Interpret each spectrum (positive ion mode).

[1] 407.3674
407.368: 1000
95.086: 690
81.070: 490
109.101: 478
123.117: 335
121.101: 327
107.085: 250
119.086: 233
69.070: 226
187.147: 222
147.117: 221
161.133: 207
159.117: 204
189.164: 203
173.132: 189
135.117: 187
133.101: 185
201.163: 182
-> Ion formula C30H47+; adduct and structure open. Confidence 0.97. Retention 8.6 min.
Fragment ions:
  407.368: precursor
  201.163: C15H21+
  189.164: C14H21+
  187.147: C14H19+
  173.132: C13H17+
  161.133: C12H17+
  159.117: C12H15+
  147.117: C11H15+
  135.117: C10H15+
  123.117: C9H15+
  119.086: C9H11+
  109.101: C8H13+
  107.085: C8H11+
  95.086: C7H11+
  81.070: C6H9+
  69.070: C5H9+

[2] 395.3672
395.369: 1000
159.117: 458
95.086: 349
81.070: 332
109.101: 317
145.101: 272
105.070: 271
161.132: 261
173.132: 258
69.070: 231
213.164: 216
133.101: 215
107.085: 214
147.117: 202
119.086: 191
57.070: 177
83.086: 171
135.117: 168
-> Ion formula C29H47+; adduct and structure open. Confidence 0.99. Retention 8.6 min.
Fragment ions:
  395.369: precursor
  213.164: C16H21+
  173.132: C13H17+
  161.132: C12H17+
  159.117: C12H15+
  147.117: C11H15+
  145.101: C11H13+
  135.117: C10H15+
  119.086: C9H11+
  109.101: C8H13+
  107.085: C8H11+
  105.070: C8H9+
  95.086: C7H11+
  83.086: C6H11+
  81.070: C6H9+
  69.070: C5H9+
  57.070: C4H9+

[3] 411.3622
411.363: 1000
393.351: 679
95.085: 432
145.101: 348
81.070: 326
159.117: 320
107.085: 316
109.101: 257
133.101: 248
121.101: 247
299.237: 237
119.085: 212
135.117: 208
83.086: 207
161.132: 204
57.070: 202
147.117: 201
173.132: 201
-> Ion formula C29H47O+; adduct and structure open. Confidence 0.99. Retention 8.7 min.
Ranked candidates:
  5% CC(C)CCCC(C)C1CCC2C3=C(CCC21C)C1(C)CCC(O)C(C)(C=O)C1CC3 as [M+H-H2O]+
  4% CCC(CCC(C)C1CCC2C3=CC=C4CC(O)CCC4(C)C3CCC21C)=C(C)C as [M+H]+
  3% C=C1C(=CC=C2CCCC3(C)C2CCC3C(C)CCCC(C)C)CC(O)C(CC)C1O as [M+H-H2O]+
  88% none of these
Fragment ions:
  411.363: precursor
  393.351: C29H45+ (loss of H2O)
  299.237: C21H31O+
  173.132: C13H17+
  161.132: C12H17+
  159.117: C12H15+
  147.117: C11H15+
  145.101: C11H13+
  135.117: C10H15+
  119.085: C9H11+
  109.101: C8H13+
  107.085: C8H11+
  95.085: C7H11+
  83.086: C6H11+
  81.070: C6H9+
  57.070: C4H9+

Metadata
Source given for the study: environmental samples
Acquired on: Q Exactive
Preparation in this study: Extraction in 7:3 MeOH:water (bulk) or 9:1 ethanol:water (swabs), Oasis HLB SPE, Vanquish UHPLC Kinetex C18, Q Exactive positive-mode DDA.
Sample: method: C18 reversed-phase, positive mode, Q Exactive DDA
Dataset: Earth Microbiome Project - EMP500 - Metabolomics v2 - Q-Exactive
